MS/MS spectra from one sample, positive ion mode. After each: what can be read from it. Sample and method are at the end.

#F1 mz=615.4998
79.0544	265	C6H7+
81.0700	706	C6H9+
83.0856	217	C6H11+
91.0544	276	C7H7+
93.0700	538	C7H9+
95.0856	676	C7H11+
97.1014	133	C7H13+
105.0700	341	C8H9+
107.0855	382	C8H11+
109.1012	424	C8H13+
117.0700	92	C9H9+
119.0855	418	C9H11+
121.1013	358	C9H13+
123.1171	154	C9H15+
131.0855	243	C10H11+
133.1011	336	C10H13+
135.1169	297	C10H15+
143.0859	103	C11H11+
145.1013	264	C11H13+
147.1169	260	C11H15+
149.1328	140	C11H17+
157.1011	103	C12H13+
159.1171	211	C12H15+
161.1330	142	C12H17+
163.1485	97	C12H19+
171.1171	96	C13H15+
173.1328	219	C13H17+
185.1329	88	C14H17+
259.2050	97	C18H27O+
261.2214	125	C18H29O+
335.2578	110	C21H35O3+
337.2734	229	C21H37O3+
447.3467	139	C28H47O4+
523.4513	96	C36H59O2+
597.4869	186	C39H65O4+
615.5015	999	precursor
Call: Ion formula C39H67O5+; adduct and structure open. Likely class: Glycerolipids. RT = 14.3 min

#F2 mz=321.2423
71.0860	121	C5H11+
79.0545	186	C6H7+
81.0337	129	C5H5O+
81.0701	315	C6H9+
83.0858	120	C6H11+
91.0543	155	C7H7+
93.0701	225	C7H9+
95.0492	291	C6H7O+
95.0856	309	C7H11+
97.0650	104	C6H9O+
97.1013	158	C7H13+
99.0805	151	C6H11O+
105.0699	170	C8H9+
107.0492	76	C7H7O+
107.0857	258	C8H11+
109.0649	84	C7H9O+
109.1014	169	C8H13+
117.0699	60	C9H9+
119.0858	162	C9H11+
121.1013	158	C9H13+
125.0962	109	C8H13O+
131.0853	102	C10H11+
133.1013	138	C10H13+
135.0806	117	C9H11O+
135.1171	60	C10H15+
137.0965	92	C9H13O+
145.1012	79	C11H13+
147.1168	95	C11H15+
149.0961	131	C10H13O+
151.1120	999	C10H15O+
159.1170	113	C12H15+
161.0960	116	C11H13O+
177.1276	183	C12H17O+
257.1904	120
275.2003	505
321.2432	345	precursor
Call: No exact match. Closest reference: FA 18:3;O ([M+H]+ 295.2268), shifted by +26.0157 (+C2H2). So [M+H]+ of C20H32O3. Most simply C2H2 more (two carbons and a double bond), position undetermined. The scaffold is a hypothesis. RT = 14.4 min

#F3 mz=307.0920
81.0702	17
84.0445	15
87.0077	20
94.0652	14
95.0856	12
130.0652	743	C9H8N+
132.0444	157	C8H6NO+
132.0809	22
146.0602	59	C9H8NO+
157.0761	957	C10H9N2+
158.0602	999	C10H8NO+
159.0918	74	C10H11N2+
173.0710	40	C10H9N2O+
175.0866	517	C10H11N2O+
176.0710	10
184.0756	22
185.0708	55	C11H9N2O+
197.0713	30
199.0866	37
200.0706	12
201.0658	68	C11H9N2O2+
201.1021	14
203.0814	146	C11H11N2O2+
221.0920	35
225.0659	23
227.0813	48	C13H11N2O2+
243.0763	130	C13H11N2O3+
245.0920	76	C13H13N2O3+
247.0711	23
261.0868	344	C13H13N2O4+
271.0712	89	C14H11N2O4+
289.0814	123	C14H13N2O5+
307.0933	25	precursor
Call: Likely formula C14H14N2O6 ([M+H]+, ion C14H15N2O6+). RT = 15.6 min

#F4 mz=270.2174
86.0602	16
86.0965	31
98.0601	82	C5H8NO+
126.0914	90	C7H12NO+
140.1072	101	C8H14NO+
158.1544	31
167.1177	50	C9H15N2O+
168.1020	310	C9H14NO2+
179.1181	26
207.1494	165	C12H19N2O+
225.1600	999	C12H21N2O2+
229.2352	52
270.2174	796	precursor
Call: Likely formula C14H27N3O2 ([M+H]+, ion C14H28N3O2+). RT = 14.2 min

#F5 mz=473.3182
74.0959	38
100.0897	35
124.0120	38
143.1001	37
249.0685	581	C13H14O3P+
305.1299	553	C17H22O3P+
361.1931	999	C21H30O3P+
414.0943	48
417.2575	297	C25H38O3P+
427.0124	47
473.3162	79	precursor
Call: Likely formula C29H45O3P ([M+H]+, ion C29H46O3P+). Likely class: Benzene and substituted derivatives. RT = 14.9 min.
Structure candidates for C29H45O3P [M+H]+, most likely first: CC(C)(C)c1ccc(OP(C)(=O)Oc2ccc(C(C)(C)C)cc2C(C)(C)C)c(C(C)(C)C)c1, p=25%; bis(2,4-ditert-butylphenyl) methyl phosphite, COP(Oc1ccc(C(C)(C)C)cc1C(C)(C)C)Oc1ccc(C(C)(C)C)cc1C(C)(C)C, p=14%; Cc1cc(C(C)(C)C)c(OP(O)Oc2ccc(C(C)(C)C)cc2C(C)(C)C)c(C(C)(C)C)c1, p=11%; something else, p=50%

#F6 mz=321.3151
71.0859	236	C5H11+
79.0545	311	C6H7+
81.0338	124	C5H5O+
81.0700	654	C6H9+
83.0857	526	C6H11+
91.0543	211	C7H7+
93.0699	379	C7H9+
95.0491	269	C6H7O+
95.0855	745	C7H11+
97.0649	196	C6H9O+
97.1013	505	C7H13+
99.0805	122	C6H11O+
105.0699	230	C8H9+
107.0492	102
107.0855	388	C8H11+
109.1012	434	C8H13+
111.1168	185	C8H15+
119.0856	218	C9H11+
121.1012	294	C9H13+
123.1168	158	C9H15+
125.0962	155	C8H13O+
131.0857	110
133.1013	133	C10H13+
135.0804	103
135.1169	212	C10H15+
145.1012	122
147.1167	121	C11H15+
149.0965	150
149.1327	125	C11H17+
151.1119	833	C10H15O+
159.1170	142
177.1277	149
257.1901	106
275.2002	577
303.3038	229	C22H39+
321.3150	999	precursor
Call: Ion formula C22H41O+; adduct and structure open. RT = 14.3 min

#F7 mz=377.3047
81.0700	101	C6H9+
83.0855	24	C6H11+
91.0542	12
93.0698	46	C7H9+
95.0855	81	C7H11+
97.1005	11
107.0854	48	C8H11+
109.0652	83	C7H9O+
109.1010	15
121.1015	20
123.0805	279	C8H11O+
123.1168	14
131.0851	16
133.1013	15
135.0803	16
137.0965	23	C9H13O+
147.1170	19
179.1431	536	C12H19O+
219.1766	11
321.2420	58	C20H33O3+
331.2628	87	C22H35O2+
359.2947	13
377.3054	999	precursor
Call: Best ion formula, uncertain: C24H41O3+. RT = 15.0 min

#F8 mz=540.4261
79.0545	24
81.0700	44	C6H9+
91.0542	21
93.0700	69	C7H9+
95.0857	32
97.1013	999	C7H13+
103.0396	27
109.1012	33
119.0857	27
137.0962	21
140.1433	21
143.1431	338	C9H19O+
154.1218	32
165.0916	20
292.2280	34
320.2218	342
344.2908	19
366.2647	43	C21H36NO4+
380.2791	28
384.2747	591	C21H38NO5+
398.2905	80	C22H40NO5+
448.3458	23
494.3845	320	C29H52NO5+
540.4268	485	precursor
Call: Ion formula C31H58NO6+; adduct and structure open. RT = 14.4 min

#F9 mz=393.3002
85.0649	36
93.0698	57	C7H9+
95.0854	36
109.0650	45	C7H9O+
135.1169	89	C10H15+
153.1273	55	C10H17O+
176.8649	36
187.8415	37
193.1230	374	C12H17O2+
205.1588	50	C14H21O+
245.1748	52	C13H25O4+
263.2003	999	C17H27O2+
334.1583	41
347.2584	211	C22H35O3+
Call: The ion is best explained as C24H41O4+. RT = 14.8 min

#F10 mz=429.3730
71.0859	54	C5H11+
77.0424	12
81.0700	57	C6H9+
85.1013	43	C6H13+
93.0699	15
95.0856	41	C7H11+
109.1013	48	C8H13+
111.1173	14
119.0853	14
121.1010	19
123.1172	22
135.0808	44	C9H11O+
137.0962	65	C9H13O+
139.0750	15
149.0965	111	C10H13O+
159.1174	18
163.1118	219	C11H15O+
165.0912	999	C10H13O2+
173.0961	13
173.1326	17
175.1119	65	C12H15O+
177.0914	118	C11H13O2+
177.1277	13
187.1117	14
191.1061	106	C12H15O2+
201.1269	24
205.1224	115	C13H17O2+
219.1381	47	C14H19O2+
233.1538	41	C15H21O2+
247.1709	11
289.2169	17
303.2317	14
317.2486	16
401.3400	25
411.3657	23
429.3736	387	precursor
Call: Ion formula C29H49O2+; adduct and structure open. Likely class: Prenol lipids. RT = 14.6 min

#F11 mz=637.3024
407.2228	54
415.1925	19
421.2394	38
429.2061	41
430.2161	23
443.2276	32
444.2338	33
445.2411	10
457.2370	24
458.2532	40
459.2126	58
460.2305	17
472.2263	36
473.2344	206
476.2231	22
485.2346	104
486.2464	10
487.2497	25
489.2268	10
499.2131	19
503.2475	49
513.2314	11
515.2446	29
531.2433	46
559.2711	999	C35H35N4O3+
587.2659	149	C36H35N4O4+
619.2924	840	C37H39N4O5+
637.3034	225	precursor
Call: Likely formula C37H40N4O6 ([M+H]+, ion C37H41N4O6+). Likely class: Tetrapyrroles and derivatives. RT = 15.0 min

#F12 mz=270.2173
86.0602	16
86.0965	31
98.0600	109	C5H8NO+
126.0914	98	C7H12NO+
140.1070	119	C8H14NO+
150.0914	17
167.1180	63	C9H15N2O+
168.1020	338	C9H14NO2+
179.1179	27
207.1493	195	C12H19N2O+
225.1599	999	C12H21N2O2+
270.2173	634	precursor
Call: Likely formula C14H27N3O2 ([M+H]+, ion C14H28N3O2+). RT = 15.5 min

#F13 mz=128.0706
70.0653	7
70.9421	11
71.0495	10
72.0445	9
72.0528	11
72.0809	21
80.0496	56	C5H6N+
81.0335	11
82.0372	23
82.0653	630	C5H8N+
83.0493	41	C5H7O+
83.0857	7
84.0444	31	C4H6NO+
84.0810	8
85.0285	7
86.0602	47	C4H8NO+
86.9559	10
86.9929	9
87.9446	21
92.0494	9
98.0596	8
100.0245	63
100.0474	25
100.0758	203	C5H10NO+
105.0034	85
105.9551	57
110.0319	30
110.0601	258	C6H8NO+
110.0965	7
111.0441	33	C6H7O2+
118.0351	29
122.9944	37
123.0137	33
123.9658	90
123.9908	7
128.0707	999	precursor
Call: Ion formula C6H10NO2+; adduct and structure open. RT = 16.0 min

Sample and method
Organism or sample type: Solanum lycopersicum
Mass spectrometer: Q Exactive
Preparation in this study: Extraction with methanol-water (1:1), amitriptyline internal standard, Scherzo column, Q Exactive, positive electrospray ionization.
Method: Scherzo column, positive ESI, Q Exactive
Material: Seedling
Extract: methanol-water (1:1)
Time: 24h
Data set: Tomato Endophyte Positive Mode
Repository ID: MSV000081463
